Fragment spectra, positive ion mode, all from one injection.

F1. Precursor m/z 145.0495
above 60% of base peak: 99.0440 [C5H7O2+],145.0496 [C6H9O4+ (precursor)] | 25-60%: 71.0492 [C4H7O+],116.9661,127.0389 [C6H7O3+] | 5-25%: 57.0338 [C3H5O+],81.0335 [C5H5O+],83.0127 [C4H3O2+],85.0285 [C4H5O2+],121.9662
What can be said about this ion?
Ion formula C6H9O4+; adduct and structure open. Elutes at 279 s.

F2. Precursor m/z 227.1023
above 60% of base peak: 116.0706 [C5H10NO2+] | 25-60%: 84.0444 [C4H6NO+],227.1024 [C10H15N2O4+ (precursor)] | 5-25%: 70.0652 [C4H8N+ pyrrolinium (proline/pyrrolidine immonium)],181.0972 [C9H13N2O2+],209.0921 [C10H13N2O3+] | below 5%: 83.0603
Annotation?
[M+H]+ of PyroGlu-Pro (C10H14N2O4); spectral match. O=C1CCC(C(=O)N2CCCC2C(=O)O)N1. Compound class: Organic acids and derivatives / Carboxylic acids and derivatives. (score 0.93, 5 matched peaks). Elutes at 163 s.

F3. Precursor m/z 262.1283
above 60% of base peak: 262.1283 [C11H20NO6+ (precursor)] | 25-60%: 85.0284 [C4H5O2+] | 5-25%: 60.0810 [C3H10N+],203.0545 [C8H11O6+] | below 5%: 101.0234 [C4H5O3+],103.0390 [C4H7O3+],116.0526,119.0336,185.0453 [C8H9O5+],256.1594
What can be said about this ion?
CAR 4:1;O2, C11H19NO6, [M+H]+ (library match). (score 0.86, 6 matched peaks). Elutes at 228 s.

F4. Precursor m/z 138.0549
above 60% of base peak: 96.0444 [C5H6NO+],138.0555 [C7H8NO2+ (precursor)] | 5-25%: 69.0336 [C4H5O+],82.0652 [C5H8N+],97.0284 [C5H5O2+],110.0601 [C6H8NO+] | below 5%: 96.0891,114.9710
What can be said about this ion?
Ion formula C7H8NO2+; adduct and structure open. May be an in-source fragment. Elutes at 177 s.

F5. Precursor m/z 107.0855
above 60% of base peak: 91.0542 [C7H7+],107.0855 [C8H11+ (precursor)] | 25-60%: 79.0542 [C6H7+],97.0077,105.0702 | 5-25%: 65.0388 [C5H5+],95.0491 | below 5%: 98.1149
Which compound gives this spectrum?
Ion formula C8H11+; adduct and structure open. Elutes at 359 s.
Candidates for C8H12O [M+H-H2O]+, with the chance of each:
- 2,5-dimethylcyclohexa-2,4-dien-1-ol, CC1=CC=C(C)C(O)C1: 7%
- 1,5-dimethylcyclohexa-2,4-dien-1-ol, CC1=CC=CC(C)(O)C1: 6%
- 1,4-dimethylcyclohexa-2,4-dien-1-ol, CC1=CCC(C)(O)C=C1: 5%
- something else: 82%

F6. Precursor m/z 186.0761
above 60% of base peak: 126.0549 [C6H8NO2+],138.0549 [C7H8NO2+],186.0759 [C8H12NO4+ (precursor)] | 25-60%: 144.0656 [C6H10NO3+],168.0654 [C8H10NO3+] | 5-25%: 84.0443 [C4H6NO+],85.0284 [C4H5O2+],98.0598 [C5H8NO+],114.0547 [C5H8NO2+],140.0702 [C7H10NO2+]
What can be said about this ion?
Ion formula C8H12NO4+; adduct and structure open. Class: Organooxygen compounds. Elutes at 178 s.

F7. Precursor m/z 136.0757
above 60% of base peak: 91.0542 [C7H7+],136.0758 [C8H10NO+ (precursor)] | 25-60%: 119.0491 [C8H7O+] | 5-25%: 55.9347,72.9373,90.9478,125.9609 | below 5%: 107.9504,118.0651
Best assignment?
Ion formula C8H10NO+; adduct and structure open. May be an in-source fragment. Elutes at 282 s.

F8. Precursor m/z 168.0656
above 60% of base peak: 150.0550 [C8H8NO2+] | 25-60%: 168.0656 [C8H10NO3+ (precursor)] | 5-25%: 122.0599 [C7H8NO+],126.0550 [C6H8NO2+],127.0389 [C6H7O3+] | below 5%: 74.0237,81.0336,98.0600 [C5H8NO+],109.0286 [C6H5O2+],116.9662
What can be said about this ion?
Ion formula C8H10NO3+; adduct and structure open. Elutes at 164 s.

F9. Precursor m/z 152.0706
above 60% of base peak: 152.0706 [C8H10NO2+ (precursor)] | 25-60%: 110.0601 [C6H8NO+] | 5-25%: 107.9598,134.0601 [C8H8NO+] | below 5%: 107.0490 [C7H7O+],108.0451,144.8499
Best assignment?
Ion formula C8H10NO2+; adduct and structure open. Elutes at 190 s.

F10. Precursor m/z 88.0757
above 60% of base peak: 70.0652 [C4H8N+],88.0757 [C4H10NO+ (precursor)] | 5-25%: 53.0388 [C4H5+],56.9651,71.0492 [C4H7O+],72.9980 | below 5%: 56.0498 [C3H6N+],60.0447
What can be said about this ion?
C4H10NO+; most likely C4H9NO as [M+H]+. No structure assigned. Elutes at 169 s.
Candidates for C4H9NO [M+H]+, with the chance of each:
- 3-iminobutan-2-ol, CC(=N)C(C)O: 9%
- 4-iminobutan-2-ol, CC(O)CC=N: 8%
- 4-iminobutan-1-ol, N=CCCCO: 5%
- something else: 78%

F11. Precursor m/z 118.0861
above 60% of base peak: 118.0862 [C5H12NO2+ (precursor)] | 25-60%: 72.0808 [C4H10N+] | 5-25%: 58.0653 [C3H8N+],59.0732,70.0370,76.9330,94.9435 | below 5%: 69.0336 [C4H5O+],100.0243,100.0474
Best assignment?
Ion formula C5H12NO2+; adduct and structure open. Class: Carboxylic acids and derivatives. Elutes at 167 s.

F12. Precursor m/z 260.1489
above 60% of base peak: 260.1490 [C12H22NO5+ (precursor)] | 25-60%: 85.0284 [C4H5O2+],99.0440 [C5H7O2+] | 5-25%: 60.0811 [C3H10N+],117.0546 [C5H9O3+],201.0759 [C9H13O5+] | below 5%: 99.9081,144.1018 [C7H14NO2+],231.8989
Best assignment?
acylcarnitine; CAR 5:1;O; C12H21NO5; [M+H]+. Elutes at 417 s.

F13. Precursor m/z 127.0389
above 60% of base peak: 127.0390 [C6H7O3+ (precursor)] | 5-25%: 53.0389 [C4H5+],71.0492 [C4H7O+],81.0335 [C5H5O+],99.0440 [C5H7O2+],109.0284 [C6H5O2+] | below 5%: 55.0182 [C3H3O+],55.0545 [C4H7+],69.0336 [C4H5O+],83.0491 [C5H7O+]
What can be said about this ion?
Ion formula C6H7O3+; adduct and structure open. Elutes at 181 s.

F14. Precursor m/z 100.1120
above 60% of base peak: 83.0855 [C6H11+] | 25-60%: 55.0546 [C4H7+],100.1120 [C6H14N+ (precursor)] | 5-25%: 77.0083 | below 5%: 58.9980
Which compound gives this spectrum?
Ion formula C6H14N+; adduct and structure open. Class: Organonitrogen compounds. Elutes at 427 s.

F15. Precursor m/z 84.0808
above 60% of base peak: 56.0498 [C3H6N+] | 25-60%: 71.0114,84.0808 [C5H10N+ (precursor)] | 5-25%: 68.9105
Identity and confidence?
C5H10N+; most likely C5H9N as [M+H]+. No structure assigned. Elutes at 177 s.
Candidates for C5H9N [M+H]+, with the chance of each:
- Pentanenitrile, CCCCC#N: 31%
- 2-Methylbutyronitrile, CCC(C)C#N: 7%
- 1-methyl-1-azaspiro[2.2]pentane, CN1CC12CC2: 3%
- something else: 59%

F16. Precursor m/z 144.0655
above 60% of base peak: 85.0284 [C4H5O2+],144.0656 [C6H10NO3+ (precursor)] | 5-25%: 60.0447 [C2H6NO+],84.0444 [C4H6NO+],84.9598,98.0601 [C5H8NO+],98.0966,102.0551 [C4H8NO2+],116.9718,126.0550 [C6H8NO2+]
What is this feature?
Ion formula C6H10NO3+; adduct and structure open. Elutes at 170 s.

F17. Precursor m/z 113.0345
above 60% of base peak: 113.0346 [C4H5N2O2+ (precursor)] | 25-60%: 70.0289 [C3H4NO+] | 5-25%: 67.0180,96.0080 [C4H2NO2+] | below 5%: 57.0338,67.0545,71.9293,71.9403,95.0129,95.0240 [C4H3N2O+]
Which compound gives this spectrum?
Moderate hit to Uracil, O=c1cc[nH]c(=O)[nH]1; C4H4N2O2 as [M+H]+. The formula is firmer than the structure. Class: Organoheterocyclic compounds / Diazines. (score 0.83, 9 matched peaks). Elutes at 266 s.

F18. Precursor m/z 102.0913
above 60% of base peak: 102.0913 [C5H12NO+ (precursor)] | 25-60%: 60.0446 [C2H6NO+],87.0678 | 5-25%: 74.0601 [C3H8NO+],85.0285,97.0076 | below 5%: 56.0498 [C3H6N+],58.0654 [C3H8N+],72.0446 [C3H6NO+],84.0444
Identity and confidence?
Ion formula C5H12NO+; adduct and structure open. Elutes at 221 s.

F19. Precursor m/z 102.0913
above 60% of base peak: 87.0678,102.0913 [C5H12NO+ (precursor)] | 25-60%: 84.0444 | 5-25%: 56.0498 [C3H6N+],60.0446 [C2H6NO+],84.0889,85.0285,97.0076 | below 5%: 56.9650,58.0654 [C3H8N+]
Best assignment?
Ion formula C5H12NO+; adduct and structure open. Elutes at 195 s.

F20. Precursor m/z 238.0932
above 60% of base peak: 238.0933 [C9H12N5O3+ (precursor)] | 25-60%: 220.0829 [C9H10N5O2+] | 5-25%: 178.0722 [C7H8N5O+],192.0880 [C8H10N5O+],194.0673 [C7H8N5O2+] | below 5%: 177.0644,202.0721 [C9H8N5O+]
What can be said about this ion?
C9H11N5O3, seen as [M+H]+. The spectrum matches Biopterin, CC(O)C(O)c1cnc2[nH]c(N)nc(=O)c2n1 (MSI level 2). Belongs to Organoheterocyclic compounds / Pteridines and derivatives. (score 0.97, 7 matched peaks). Elutes at 330 s.

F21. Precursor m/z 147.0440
above 60% of base peak: 119.0491 [C8H7O+] | 25-60%: 147.0440 [C9H7O2+ (precursor)] | 5-25%: 91.0542 [C7H7+],103.0542 [C8H7+],128.9507
What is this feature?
Ion formula C9H7O2+; adduct and structure open. May be an in-source fragment. Elutes at 272 s.

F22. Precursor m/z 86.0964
above 60% of base peak: 86.0964 [C5H12N+ (precursor)] | 5-25%: 53.0027,69.0700 [C5H9+] | below 5%: 77.9241
Best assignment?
Ion formula C5H12N+; adduct and structure open. Elutes at 307 s.

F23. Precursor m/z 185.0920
above 60% of base peak: 185.0920 [C8H13N2O3+ (precursor)] | 25-60%: 149.0709 [C8H9N2O+],167.0814 [C8H11N2O2+] | 5-25%: 60.0446 [C2H6NO+],70.0652 [C4H8N+],155.0815 [C7H11N2O2+],157.0972 [C7H13N2O2+] | below 5%: 121.0759 [C7H9N2+],137.0710 [C7H9N2O+],139.0860 [C7H11N2O+]
What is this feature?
C8H13N2O3+; most likely C8H12N2O3 as [M+H]+. No structure assigned. Elutes at 408 s.
Candidates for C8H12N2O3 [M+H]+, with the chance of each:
- O=C1NC(CO)C(=O)N2CCCC12: 32%
- 3-[3-(hydroxymethyl)pyrazin-2-yl]propane-1,2-diol, OCc1nccnc1CC(O)CO: 3%
- something else: 65%

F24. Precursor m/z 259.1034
above 60% of base peak: 127.0614 [C4H7N4O+] | 25-60%: 110.0349 [C4H4N3O+],128.0455 [C4H6N3O2+] | 5-25%: 133.0496 [C5H9O4+],242.0765 [C9H12N3O5+] | below 5%: 206.0565 [C9H8N3O3+],259.1035 [C9H15N4O5+ (precursor)]
Which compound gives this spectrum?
[M+H]+, C9H14N4O5, N=C(O)c1ncn(C2OC(CO)C(O)C2O)c1N, Acadesine [level 2]. Elutes at 235 s.

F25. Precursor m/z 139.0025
above 60% of base peak: 68.9972 [C3HO2+],111.0077 [C5H3O3+] | 5-25%: 55.0182 [C3H3O+],121.0282,129.0181,139.0029 [C6H3O4+ (precursor)]
Annotation?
Ion formula C6H3O4+; adduct and structure open. Elutes at 208 s.
Candidates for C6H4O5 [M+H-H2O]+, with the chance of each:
- 2-hydroxy-6-oxopyran-4-carboxylic acid, O=C(O)c1cc(O)oc(=O)c1: 5%
- 4-hydroxy-6-oxopyran-3-carboxylic acid, O=C(O)c1coc(=O)cc1O: 5%
- 4-hydroxy-6-oxopyran-2-carboxylic acid, O=C(O)c1cc(O)cc(=O)o1: 4%
- something else: 86%

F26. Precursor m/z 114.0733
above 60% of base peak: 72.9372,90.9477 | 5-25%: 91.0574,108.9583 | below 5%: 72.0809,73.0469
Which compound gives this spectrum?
Unassigned. Elutes at 415 s.

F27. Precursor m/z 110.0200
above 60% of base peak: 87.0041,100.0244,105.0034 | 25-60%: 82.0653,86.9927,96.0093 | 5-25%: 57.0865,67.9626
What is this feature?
No confident match or formula. Elutes at 431 s.

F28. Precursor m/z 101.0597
above 60% of base peak: 55.0546 [C4H7+] | 25-60%: 59.0494 [C3H7O+],83.0855 | 5-25%: 56.0579,73.0648 [C4H9O+],83.0490 [C5H7O+],84.0889,101.0598 [C5H9O2+ (precursor)] | below 5%: 57.0702,59.9305
What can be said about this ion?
C5H9O2+; most likely C5H8O2 as [M+H]+. No structure assigned. Elutes at 429 s.
Candidates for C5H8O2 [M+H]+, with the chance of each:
- Methyl methacrylate, C=C(C)C(=O)OC: 25%
- Tiglic acid, CC=C(C)C(=O)O: 5%
- something else: 70%

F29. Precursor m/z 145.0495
above 60% of base peak: 99.0440 [C5H7O2+],145.0496 [C6H9O4+ (precursor)] | 25-60%: 127.0389 [C6H7O3+] | 5-25%: 53.0390 [C4H5+],69.0335 [C4H5O+],71.0492 [C4H7O+],81.0335 [C5H5O+],83.0127,85.0284 [C4H5O2+],87.0077
Best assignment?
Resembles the [M+H-H2O]+ spectrum of Monomethyl glutaric acid (COC(=O)CCCC(=O)O, m/z 129.0546); the precursor differs by +O. Ion formula C6H9O4+. The scaffold is a hypothesis. Elutes at 174 s.

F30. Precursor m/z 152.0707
above 60% of base peak: 152.0706 [C8H10NO2+ (precursor)] | 25-60%: 110.0601 [C6H8NO+] | 5-25%: 59.0732,107.9597 | below 5%: 108.0448 [C6H6NO+],111.0442 [C6H7O2+],133.9271,134.0594 [C8H8NO+],139.0851
What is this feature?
Ion formula C8H10NO2+; adduct and structure open. Elutes at 283 s.

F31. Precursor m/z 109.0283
above 60% of base peak: 81.0335 [C5H5O+],109.0284 [C6H5O2+ (precursor)] | 25-60%: 53.0390 [C4H5+] | 5-25%: 55.0182 [C3H3O+],67.0544,72.9372,79.0542,81.0698,90.9477
Best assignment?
Ion formula C6H5O2+; adduct and structure open. Elutes at 165 s.
Candidates, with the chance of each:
- 5-Hydroxymethyl-2-furancarboxaldehyde, O=Cc1ccc(CO)o1 as [M+H-H2O]+: 9%
- pyrylium-3-carbaldehyde, O=Cc1ccc[o+]c1 as [M]+: 4%
- 1,4-benzoquinone, O=C1C=CC(=O)C=C1 as [M+H]+: 4%
- 4-oxohexa-2,5-dienoic acid, C=CC(=O)C=CC(=O)O as [M+H-H2O]+: 4%
- something else: 79%

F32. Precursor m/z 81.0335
above 60% of base peak: 53.0389 [C4H5+],81.0335 [C5H5O+ (precursor)] | 25-60%: 79.0543 | below 5%: 51.0234
Best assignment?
Ion formula C5H5O+; adduct and structure open. Elutes at 198 s.

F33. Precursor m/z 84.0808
above 60% of base peak: 56.0498 [C3H6N+] | 25-60%: 84.0808 [C5H10N+ (precursor)] | 5-25%: 65.0855,76.8880
What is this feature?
C5H10N+; most likely C5H9N as [M+H]+. No structure assigned. Elutes at 211 s.
Candidates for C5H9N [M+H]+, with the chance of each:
- Pentanenitrile, CCCCC#N: 31%
- 2-Methylbutyronitrile, CCC(C)C#N: 6%
- something else: 63%

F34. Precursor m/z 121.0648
above 60% of base peak: 121.0648 [C8H9O+ (precursor)] | 25-60%: 93.0699 [C7H9+] | 5-25%: 53.0389 [C4H5+],61.9280,65.0388 [C5H5+],84.9597,91.0541 [C7H7+],95.0492 [C6H7O+],103.0543 [C8H7+] | below 5%: 103.0388
Annotation?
Ion formula C8H9O+; adduct and structure open. Elutes at 314 s.

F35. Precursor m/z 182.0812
above 60% of base peak: 136.0758 [C8H10NO+],165.0546 [C9H9O3+] | 25-60%: 123.0440 [C7H7O2+] | 5-25%: 119.0492 [C8H7O+],139.9822,147.0440 [C9H7O2+],182.0810 [C9H12NO3+ (precursor)] | below 5%: 91.0543 [C7H7+],116.9661
Annotation?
Neutral formula C9H11NO3 ([M+H]+); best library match Tyrosine, SMILES NC(Cc1ccc(O)cc1)C(=O)O. (Organic acids and derivatives > Carboxylic acids and derivatives). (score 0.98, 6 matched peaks). Elutes at 267 s.

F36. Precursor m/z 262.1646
above 60% of base peak: 262.1648 [C12H24NO5+ (precursor)] | 25-60%: 85.0284 [C4H5O2+] | 5-25%: 60.0811 [C3H10N+],145.0496 [C6H9O4+] | below 5%: 59.0494,185.0810 [C9H13O4+]
What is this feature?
CAR 5:0;O, C12H23NO5, [M+H]+; acylcarnitine by its class-specific fragments. Elutes at 422 s.

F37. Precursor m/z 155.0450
above 60% of base peak: 127.0503 [C5H7N2O2+],137.0347 [C6H5N2O2+] | 25-60%: 84.0444 [C4H6NO+],99.0552 [C4H7N2O+],128.9510,146.9612,155.0452 [C6H7N2O3+ (precursor)] | 5-25%: 55.9347,90.9476,113.9636
What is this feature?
Ion formula C6H7N2O3+; adduct and structure open. Elutes at 188 s.
Candidates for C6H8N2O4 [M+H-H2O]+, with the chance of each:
- hydantoin-5-propionic acid, O=C(O)CCC1NC(=O)NC1=O: 23%
- something else: 77%

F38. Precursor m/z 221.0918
above 60% of base peak: 175.0866 [C10H11N2O+] | 25-60%: 221.0925 [C11H13N2O3+ (precursor)] | 5-25%: 130.0649 [C9H8N+],157.0762 [C10H9N2+],158.0600 [C10H8NO+],203.0815 [C11H11N2O2+],204.0656 [C11H10NO3+]
What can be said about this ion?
C11H13N2O3+; most likely C11H12N2O3 as [M+H]+. No structure assigned. Class: Indoles and derivatives. Elutes at 399 s.
Candidates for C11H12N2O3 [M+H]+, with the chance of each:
- Oxindolylalanine, NC(CC1C(=O)Nc2ccccc21)C(=O)O: 59%
- O=C(O)C1CC2c3ccccc3NOC2N1: 4%
- 2-(3-amino-2-oxo-3,4-dihydro-1H-quinolin-4-yl)acetic acid, NC1C(=O)Nc2ccccc2C1CC(=O)O: 4%
- O=C(O)C1CC2(O)c3ccccc3NC2N1: 3%
- something else: 30%

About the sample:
Source: Homo sapiens
Sample metadata: method: LC-MS/MS positive, data-dependent MS2 setting IE0; material: breast milk
Study: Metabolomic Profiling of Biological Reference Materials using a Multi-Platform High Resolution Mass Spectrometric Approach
